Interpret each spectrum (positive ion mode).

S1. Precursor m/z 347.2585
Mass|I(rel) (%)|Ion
347.2567|100.0|C22H35O3+ precursor
109.1014|47.1|C8H13+
329.2478|26.9|C22H33O2+ (loss of H2O)
137.0963|22.2|C9H13O+
95.0858|19.7|C7H11+
247.1695|14.3|C16H23O2+
191.1071|14.2|C12H15O2+
121.1013|12.3|C9H13+
81.0702|11.3|C6H9+
291.1964|10.1|C18H27O3+ (loss of C4H8)
107.0859|10.1|C8H11+
123.1172|9.3|C9H15+
135.1173|8.5|C10H15+
311.2370|8.1|C22H31O+ (loss of 2 H2O)
What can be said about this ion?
The ion is C22H35O3+. Confidence 0.99. Observed at 10.6 min.

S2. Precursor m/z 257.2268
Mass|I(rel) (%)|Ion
175.1484|100.0|C13H19+ (loss of C6H10)
187.1484|57.5|C14H19+ (loss of C5H10)
257.2268|24.2|C19H29+ precursor
119.0858|15.8|C9H11+
133.1014|14.5|C10H13+
145.1015|13.8|C11H13+
95.0857|13.4|C7H11+
105.0701|12.8|C8H9+
81.0702|10.2|C6H9+
107.0856|9.6|C8H11+
131.0859|8.6|C10H11+
147.1171|8.5|C11H15+
161.1328|8.1|C12H17+ (loss of C7H12)
159.1173|6.2|C12H15+ (loss of C7H14)
Best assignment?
The ion is C19H29+. Confidence 1.00. Observed at 11.1 min.

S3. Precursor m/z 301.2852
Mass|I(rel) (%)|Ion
156.1386|100.0|C9H18NO+
128.1435|52.5|C8H18N+
86.0966|47.1|C5H12N+
301.2852|36.6|C17H37N2O2+ precursor
283.2062|29.2|
255.1748|29.1|
228.1964|27.9|C13H26NO2+ (loss of C4H11N)
266.2202|25.1|
255.2111|23.8|
187.1122|20.4|
109.1014|19.1|C8H13+
95.0857|18.9|C7H11+
113.0596|18.2|C6H9O2+
133.1014|16.8|C10H13+
Identity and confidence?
The ion is C17H37N2O2+. Another ion of the same compound would help confirm this. Confidence 0.92. Observed at 10.3 min.

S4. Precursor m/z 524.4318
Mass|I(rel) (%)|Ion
228.1961|100.0|C13H26NO2+
175.1482|58.2|C13H19+
95.0855|43.2|C7H11+
193.1586|40.5|C13H21O+
109.1012|33.6|C8H13+
81.0702|23.3|C6H9+
83.0856|20.3|C6H11+
97.1012|19.2|C7H13+
211.1706|18.5|
89.0599|17.2|
133.1015|16.2|C10H13+
147.1171|12.2|C11H15+
279.2320|12.1|C18H31O2+
93.0700|11.4|C7H9+
Identity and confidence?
Precursor ion composition C31H58NO5+; no structure assigned. Observed at 11.4 min.

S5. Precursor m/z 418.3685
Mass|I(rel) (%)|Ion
93.0700|100.0|C7H9+
161.1326|73.7|C12H17+
201.1639|73.3|C15H21+
200.2010|63.3|C12H26NO+
219.1747|47.6|C15H23O+
145.1013|33.7|C11H13+
236.2014|26.5|C15H26NO+
159.1170|26.3|C12H15+
110.0965|24.6|C7H12N+
105.0701|14.5|C8H9+
119.0856|12.7|C9H11+
91.0543|11.1|C7H7+
418.3708|11.1|C27H48NO2+ precursor
95.0857|10.6|C7H11+
Which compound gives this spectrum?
Ion formula probably C27H48NO2+. Confidence 0.79. Observed at 11.4 min.

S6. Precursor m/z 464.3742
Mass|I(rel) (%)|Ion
171.1382|100.0|C10H19O2+
186.1492|53.6|C10H20NO2+
154.1229|30.6|C9H16NO+
109.1014|7.6|C8H13+
95.0858|4.3|C7H11+
What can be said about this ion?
Ion formula probably C28H50NO4+. Confidence 0.89. Observed at 11.1 min.

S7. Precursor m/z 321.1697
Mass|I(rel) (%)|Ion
321.1693|100.0|C18H25O5+ precursor
303.1594|77.9|C18H23O4+ (loss of H2O)
257.1543|58.8|C17H21O2+ (loss of CH2O2 + H2O)
275.1647|44.4|C17H23O3+ (loss of CH2O2)
285.1490|34.0|C18H21O3+ (loss of 2 H2O)
215.1428|33.6|C15H19O+
171.1173|30.4|
119.0860|29.2|C9H11+
159.1172|26.9|C12H15+
229.1588|26.0|C16H21O+ (loss of C2H4O4)
121.1012|25.2|C9H13+
145.1013|24.3|C11H13+
133.1012|22.5|C10H13+
107.0856|22.3|C8H11+
What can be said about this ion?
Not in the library, but it fragments like Burrodin (C=C1C(=O)OC2CC(C)C3C(O)CC(=O)C3(C)CC12) offset by +56.0262 = +C3H4O. Formula C18H24O5, [M+H]+. The formula is firmer than the structure. Observed at 7.6 min.

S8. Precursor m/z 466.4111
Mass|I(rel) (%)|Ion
85.1014|100.0|C6H13+
89.0598|66.5|
117.0913|46.1|C6H13O2+
133.0858|35.1|
239.1488|31.0|C10H23O6+
386.2958|29.1|
85.0285|16.0|C4H5O2+
141.1640|15.9|C10H21+
97.1013|14.2|C7H13+
99.1170|13.6|C7H15+
83.0856|11.3|C6H11+
109.1014|11.0|C8H13+
221.1172|10.1|
222.1218|9.4|
Best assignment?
Ion C25H56NO6+, likely [M+NH4]+ of C25H52O6; structure open. Likely class: Organooxygen compounds. Confidence 0.91. Observed at 11.5 min.
Chance of each structure for C25H52O6 [M+NH4]+: CCCCCCCCCCOCC(C)OCC(C)OCC(C)OCC(C)OCC(C)O (in silico) 19% | CCCCCCCCCCOC(C)COC(C)COC(C)COC(C)COC(C)CO 4% | not listed 77%

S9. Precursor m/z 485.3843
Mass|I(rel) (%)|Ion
173.1175|100.0|C9H17O3+
109.1012|97.3|C8H13+
299.2582|87.6|C18H35O3+
95.0856|73.1|C7H11+
81.0701|65.1|C6H9+
97.1012|63.2|C7H13+
245.2268|60.6|C18H29+
263.2373|60.4|C18H31O+
281.2476|58.6|C18H33O2+
83.0857|58.2|C6H11+
111.1171|41.8|C8H15+
155.1068|36.4|C9H15O2+
155.1432|30.6|C10H19O+
123.1169|27.5|C9H15+
What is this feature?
The ion is C28H53O6+. Another ion of the same compound would help confirm this. Confidence 0.92. Observed at 11.7 min.

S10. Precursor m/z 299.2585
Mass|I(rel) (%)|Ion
81.0702|100.0|C6H9+
141.1275|82.8|C9H17O+
83.0858|72.7|C6H11+
95.0856|72.0|C7H11+
97.1013|67.3|C7H13+
123.1170|57.8|C9H15+
109.1014|48.9|C8H13+
107.0857|38.1|C8H11+
245.2268|37.4|C18H29+ (loss of 3 H2O)
111.1170|36.8|C8H15+
133.1013|36.5|C10H13+
263.2372|28.4|C18H31O+ (loss of 2 H2O)
121.1013|28.1|C9H13+
147.1171|25.6|C11H15+
Annotation?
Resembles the [M+H]+ spectrum of FA 18:2 (m/z 281.2475); the precursor differs by +H2O. That gives C18H35O3+. Reads as water added: a hydrated form, or a less dehydrated ion of the same compound. The link is tentative. Observed at 10.8 min.

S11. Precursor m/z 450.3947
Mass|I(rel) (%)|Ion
186.1490|100.0|C10H20NO2+
154.1228|68.4|C9H16NO+
109.1013|11.6|C8H13+
137.0962|4.3|C9H13O+
What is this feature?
The ion is C28H52NO3+. Likely class: Fatty Acyls. Confidence 1.00. Observed at 12.0 min.

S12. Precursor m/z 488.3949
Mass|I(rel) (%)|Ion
271.2271|100.0|C16H31O3+
217.1954|40.2|C16H25+
235.2059|38.0|C16H27O+
439.3206|30.1|
285.2432|26.7|C17H33O3+
253.2166|25.4|C16H29O2+
109.1013|24.0|C8H13+
95.0856|21.6|C7H11+
173.1174|18.8|C9H17O3+
113.0962|17.0|C7H13O+
97.1014|16.8|C7H13+
81.0702|16.6|C6H9+
83.0857|16.3|C6H11+
353.2478|14.9|
Identity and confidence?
Ion C27H54NO6+, likely [M+NH4]+ of C27H50O6; structure open. Confidence 0.94. Observed at 11.8 min.

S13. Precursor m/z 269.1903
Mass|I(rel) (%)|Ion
187.1483|100.0|C14H19+ (loss of C5H6O)
213.1276|42.0|C15H17O+ (loss of C4H8)
269.1904|41.5|C19H25O+ precursor
227.1433|26.0|C16H19O+ (loss of C3H6)
145.1013|25.5|C11H13+
199.1483|25.1|C15H19+ (loss of C4H6O)
171.0806|23.6|C12H11O+ (loss of C7H14)
228.2325|20.2|
157.1013|6.3|C12H13+
173.1327|5.4|C13H17+ (loss of C6H8O)
What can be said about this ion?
The ion is C19H25O+. Confidence 1.00. Observed at 10.8 min.

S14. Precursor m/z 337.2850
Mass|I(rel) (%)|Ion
238.1805|100.0|C14H24NO2+ (loss of C6H13N)
156.1021|40.1|C8H14NO2+
83.0857|7.2|C6H11+
113.0598|6.4|C6H9O2+
149.0366|4.6|
Best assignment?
Ion C20H37N2O2+, likely [M+H]+ of C20H36N2O2; structure open. Confidence 0.85. Observed at 9.7 min.

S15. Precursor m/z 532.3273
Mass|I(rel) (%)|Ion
163.0757|100.0|C10H11O2+
335.2223|53.3|C20H31O4+
105.0337|28.5|C7H5O+
85.0286|23.7|C4H5O2+
221.1176|22.8|C13H17O3+
175.1122|7.6|C12H15O+
Which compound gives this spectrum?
The ion is C30H46NO7+. Confidence 0.98. Observed at 11.0 min.

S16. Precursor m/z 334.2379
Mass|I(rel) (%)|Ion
334.2382|100.0|C20H32NO3+ precursor
306.2432|51.7|C19H32NO2+ (loss of CO)
224.1649|12.5|C13H22NO2+
95.0857|10.9|C7H11+
81.0701|9.8|C6H9+
263.2374|9.1|C18H31O+ (loss of C2HNO2)
154.0864|8.9|C8H12NO2+
245.2267|8.9|C18H29+ (loss of C2H3NO3)
83.0857|7.7|C6H11+
109.1014|7.4|C8H13+
280.2641|7.3|
97.1014|4.9|C7H13+
121.1012|4.8|C9H13+
123.1169|4.5|C9H15+
Which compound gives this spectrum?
Ion formula probably C20H32NO3+. Confidence 0.82. Observed at 10.5 min.

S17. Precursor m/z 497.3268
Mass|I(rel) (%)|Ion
441.2640|100.0|C27H37O5+ (loss of C4H8)
413.2689|32.2|C26H37O4+ (loss of C5H8O)
285.1852|29.0|C19H25O2+
341.2478|26.6|C23H33O2+
423.2535|24.2|C27H35O4+ (loss of C4H10O)
283.1335|19.0|C18H19O3+
395.2585|17.8|C26H35O3+
267.1749|14.0|C19H23O+
229.1228|13.5|C15H17O2+
135.0805|11.0|C9H11O+
101.0235|9.3|C4H5O3+
311.1290|7.7|C19H19O4+
89.0598|6.6|
293.1178|6.3|
What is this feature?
Level 4: C31H45O5+. Observed at 11.3 min.

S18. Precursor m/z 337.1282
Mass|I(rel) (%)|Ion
337.1284|100.0|C17H21O7+ precursor
319.1190|50.5|C17H19O6+ (loss of H2O)
273.1130|44.6|C16H17O4+ (loss of CH2O2 + H2O)
291.1239|39.0|C16H19O5+ (loss of CH2O2)
245.1170|32.1|C15H17O3+ (loss of C2H4O4)
319.1574|28.4|
227.1071|27.4|C15H15O2+
273.1489|27.0|
231.1019|25.8|C14H15O3+
301.1441|24.0|
217.1224|23.3|C14H17O2+
199.1120|23.3|C14H15O+
157.1014|22.6|C12H13+
185.0962|21.8|C13H13O+
What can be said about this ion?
The ion is C17H21O7+. Confidence 0.98. Observed at 4.5 min.

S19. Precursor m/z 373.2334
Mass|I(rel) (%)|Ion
228.1598|100.0|C12H22NO3+
114.0915|83.1|C6H12NO+
355.2235|13.7|C18H31N2O5+ (loss of H2O)
132.1019|6.2|C6H14NO2+
338.1310|4.2|
242.1390|4.0|C12H20NO4+
Which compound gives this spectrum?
Ion C18H33N2O6+, likely [M+H]+ of C18H32N2O6; structure open. Confidence 0.97. Observed at 4.5 min.
Chance of each structure for C18H32N2O6 [M+H]+: O=C(O)CCCCCNC(=O)CCCCCNC(=O)CCCCC(=O)O (in silico) 16% | O=C(O)CCCCCNC(=O)CCCCC(=O)NCCCCCC(=O)O 5% | not listed 79%

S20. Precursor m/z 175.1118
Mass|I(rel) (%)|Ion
175.1120|100.0|C12H15O+ precursor
160.0885|15.8|C11H12O+•
147.0806|13.4|C10H11O+ (loss of C2H4)
119.0857|10.0|C9H11+ (loss of C3H4O)
105.0701|9.3|C8H9+ (loss of C4H6O)
147.1169|7.0|C11H15+ (loss of CO)
142.0778|6.9|C11H10+•
121.0650|6.6|C8H9O+ (loss of C4H6)
133.0649|6.0|C9H9O+ (loss of C3H6)
157.1015|5.7|C12H13+ (loss of H2O)
133.1015|4.3|C10H13+ (loss of C2H2O)
146.0727|4.1|C10H10O+•
145.0651|3.6|C10H9O+ (loss of C2H6)
91.0543|2.3|C7H7+ (loss of C5H8O)
Identity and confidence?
The ion is C12H15O+. Confidence 1.00. Observed at 10.4 min.

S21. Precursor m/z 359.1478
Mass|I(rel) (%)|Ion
359.1472|100.0|C20H23O6+ precursor
341.1377|8.3|C20H21O5+ (loss of H2O)
341.1755|8.2|
313.1436|6.6|C19H21O4+ (loss of CH2O2)
267.1385|5.7|C18H19O2+ (loss of C2H4O4)
313.1804|5.6|
295.1333|5.4|C19H19O3+ (loss of CH2O2 + H2O)
295.1692|4.7|
299.1656|3.8|
171.1176|3.6|C13H15+
157.1017|3.6|C12H13+
253.1228|3.4|C17H17O2+
159.1164|3.4|C12H15+
169.1017|3.3|C13H13+
What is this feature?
The ion is C20H23O6+. Possibly formed in the source. Confidence 0.92. Observed at 6.5 min.

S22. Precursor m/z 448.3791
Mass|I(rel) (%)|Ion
186.1490|100.0|C10H20NO2+
154.1227|60.2|C9H16NO+
448.3791|26.8|C28H50NO3+ precursor
109.1012|13.3|C8H13+
416.3531|8.5|C27H46NO2+ (loss of CH4O)
95.0856|7.3|C7H11+
156.1386|6.7|C9H18NO+
81.0701|6.1|C6H9+
398.3422|5.4|C27H44NO+ (loss of CH6O2)
93.0700|4.9|C7H9+
137.0962|4.4|C9H13O+
What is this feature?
Ion formula probably C28H50NO3+. Confidence 0.87. Observed at 11.6 min.

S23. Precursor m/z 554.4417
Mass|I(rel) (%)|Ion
221.1175|100.0|C13H17O3+
85.0286|90.0|C4H5O2+
321.2063|37.7|
175.1119|18.8|C12H15O+
277.1801|17.9|C17H25O3+
203.1069|9.4|C13H15O2+
85.1015|7.5|C6H13+
161.0961|5.5|C11H13O+
265.1436|5.0|C15H21O4+
383.2425|4.8|C21H35O6+
89.0599|4.7|
Identity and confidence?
Ion C32H60NO6+, likely [M+NH4]+ of C32H56O6; structure open. Confidence 0.75. Observed at 12.0 min.

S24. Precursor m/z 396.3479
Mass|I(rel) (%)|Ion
186.1489|100.0|C10H20NO2+
154.1227|64.9|C9H16NO+
109.1013|13.3|C8H13+
95.0858|11.3|C7H11+
196.2081|5.8|
214.2164|5.1|C13H28NO+
81.0700|4.3|C6H9+
What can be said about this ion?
Ion C24H46NO3+, likely [M+H]+ of C24H45NO3; structure open. Confidence 0.75. Observed at 11.5 min.
Chance of each structure for C24H45NO3 [M+H]+: CCCCCCCCCCCCCCC(=O)NCC1(CC(=O)O)CCCCC1 (in silico) 9% | CCCCCCCCCCCCCC(=O)NCC1(CC(=O)OC)CCCCC1 (in silico) 3% | not listed 88%

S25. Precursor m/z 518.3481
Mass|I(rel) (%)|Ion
265.1803|100.0|C16H25O3+
191.1069|72.6|C12H15O2+
247.1698|63.0|C16H23O2+
113.0598|59.6|C6H9O2+
137.0962|31.8|C9H13O+
209.1175|27.7|C12H17O3+
165.0913|22.3|C10H13O2+
399.2545|15.5|C25H35O4+
279.2321|14.5|C18H31O2+
255.1388|14.0|C17H19O2+
483.3094|11.4|
207.1021|11.3|C12H15O3+
173.0962|10.1|C12H13O+
95.0857|8.8|C7H11+
Which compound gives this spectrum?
Ion formula probably C30H48NO6+. Confidence 0.83. Observed at 11.0 min.

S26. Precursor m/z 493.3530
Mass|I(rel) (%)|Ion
221.1175|100.0|C13H17O3+
85.0286|74.7|C4H5O2+
295.1904|38.0|C17H27O4+
111.1169|37.1|C8H15+
175.1123|15.6|C12H15O+
133.0648|14.4|C9H9O+
277.1802|14.4|C17H25O3+
199.1695|12.6|C12H23O2+
203.1073|10.0|C13H15O2+
161.0969|5.9|C11H13O+
83.0858|5.7|C6H11+
135.1163|5.4|C10H15+
193.1226|5.3|C12H17O2+
109.1012|4.7|C8H13+
Which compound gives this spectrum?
Ion formula probably C29H49O6+. Confidence 0.83. Observed at 11.3 min.

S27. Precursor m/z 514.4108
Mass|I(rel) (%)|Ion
279.2324|100.0|C18H31O2+
95.0855|39.2|C7H11+
81.0700|36.8|C6H9+
109.1013|32.6|C8H13+
311.2582|22.0|C19H35O3+
261.2223|19.8|C18H29O+
173.1175|19.0|C9H17O3+
121.1012|17.4|C9H13+
293.2482|17.0|C19H33O2+
93.0700|14.9|C7H9+
99.0807|14.1|C6H11O+
135.1169|13.5|C10H15+
107.0856|13.2|C8H11+
113.0960|12.5|C7H13O+
Best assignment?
The ion is C29H56NO6+. Confidence 0.94. Observed at 11.9 min.

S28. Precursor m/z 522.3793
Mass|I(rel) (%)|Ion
273.2214|100.0|C19H29O+
319.2271|98.9|C20H31O3+
173.1175|62.9|C9H17O3+
203.1798|57.4|C15H23+
187.1331|41.7|C10H19O3+
301.2164|37.5|C20H29O2+
109.1013|33.0|C8H13+
155.1071|22.2|C9H15O2+
221.1172|13.3|C13H17O3+
95.0853|13.2|C7H11+
255.2112|12.7|C19H27+
167.1438|11.7|C11H19O+
121.1013|11.2|C9H13+
147.1169|10.3|C11H15+
Best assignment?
The ion is C30H52NO6+. Confidence 0.95. Observed at 11.4 min.

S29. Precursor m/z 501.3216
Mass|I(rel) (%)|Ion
237.1125|100.0|C13H17O4+
209.1175|45.9|C12H17O3+
293.1751|28.3|C17H25O4+
181.0497|16.4|C9H9O4+
121.1013|15.2|C9H13+
191.1069|12.9|C12H15O2+
265.1799|7.8|C16H25O3+
219.1020|6.4|C13H15O3+
153.0912|6.0|C9H13O2+
153.0548|5.7|C8H9O3+
247.1701|4.5|C16H23O2+
191.1432|4.2|C13H19O+
What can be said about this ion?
The ion is C30H45O6+. Confidence 0.99. Observed at 11.0 min.

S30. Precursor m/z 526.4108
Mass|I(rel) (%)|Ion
221.1175|100.0|C13H17O3+
193.1225|46.6|C12H17O2+
228.1962|31.0|C13H26NO2+
175.1485|14.9|C13H19+
193.1588|11.8|C13H21O+
109.1014|9.6|C8H13+
95.0856|9.4|C7H11+
453.3203|7.7|C26H45O6+ (loss of C4H11N)
83.0858|6.8|C6H11+
219.1748|6.7|C15H23O+
265.1440|6.6|C15H21O4+
137.0596|5.8|C8H9O2+
211.1690|5.8|C13H23O2+
165.0546|4.8|C9H9O3+
Annotation?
Ion formula probably C30H56NO6+. Confidence 0.79. Observed at 11.8 min.

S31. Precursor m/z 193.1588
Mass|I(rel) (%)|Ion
193.1583|100.0|C13H21O+ precursor
175.1484|85.4|C13H19+ (loss of H2O)
95.0856|45.6|C7H11+ (loss of C6H10O)
133.1013|39.4|C10H13+ (loss of C3H8O)
119.0857|36.1|C9H11+ (loss of C4H10O)
109.1013|29.7|C8H13+ (loss of C5H8O)
81.0701|27.6|C6H9+
147.1171|26.5|C11H15+ (loss of C2H6O)
93.0700|23.2|C7H9+
107.0857|19.3|C8H11+ (loss of C5H10O)
105.0700|18.0|C8H9+ (loss of C5H12O)
149.1327|16.5|C11H17+ (loss of C2H4O)
135.1168|15.2|C10H15+ (loss of C3H6O)
121.1012|13.5|C9H13+ (loss of C4H8O)
Best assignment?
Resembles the [M+H]+ spectrum of b-Caryophyllene oxide (C=C1CCC2OC2(C)CCC2C1CC2(C)C, m/z 221.1900); the precursor differs by -C2H4. Formula C13H20O, [M+H]+. The formula is firmer than the structure. Observed at 9.4 min.

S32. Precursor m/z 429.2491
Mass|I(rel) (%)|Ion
237.1126|100.0|C13H17O4+
209.1177|56.5|C12H17O3+
411.2391|28.6|C22H35O7+ (loss of H2O)
293.1754|27.1|C17H25O4+
181.0500|16.3|C9H9O4+
191.1071|9.6|C12H15O2+
355.1761|7.7|C18H27O7+ (loss of C4H10O)
219.1019|5.5|C13H15O3+
153.0552|5.1|C8H9O3+
What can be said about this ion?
Ion C22H37O8+, likely [M+H]+ of C22H36O8; structure open. Confidence 0.92. Observed at 8.2 min.

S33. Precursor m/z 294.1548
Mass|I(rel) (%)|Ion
157.0498|100.0|C7H9O4+
203.0915|16.8|C9H15O5+ (loss of C3H9NO2)
133.0496|10.5|C5H9O4+
129.0183|5.6|C5H5O4+
105.0183|4.3|C3H5O4+
What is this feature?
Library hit: Triethyl citrate; C12H20O7; [M+NH4]+; CCOC(=O)CC(O)(CC(=O)OCC)C(=O)OCC. Belongs to Carboxylic acids and derivatives. Observed at 6.9 min.

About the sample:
Source given for the study: environmental samples
Mass spectrometer: Q Exactive
Extract: solid phase extraction (PPL), methanol
Material: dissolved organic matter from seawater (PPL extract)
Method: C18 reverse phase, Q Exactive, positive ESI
Data set: Lab ETNP 2017 and 2018
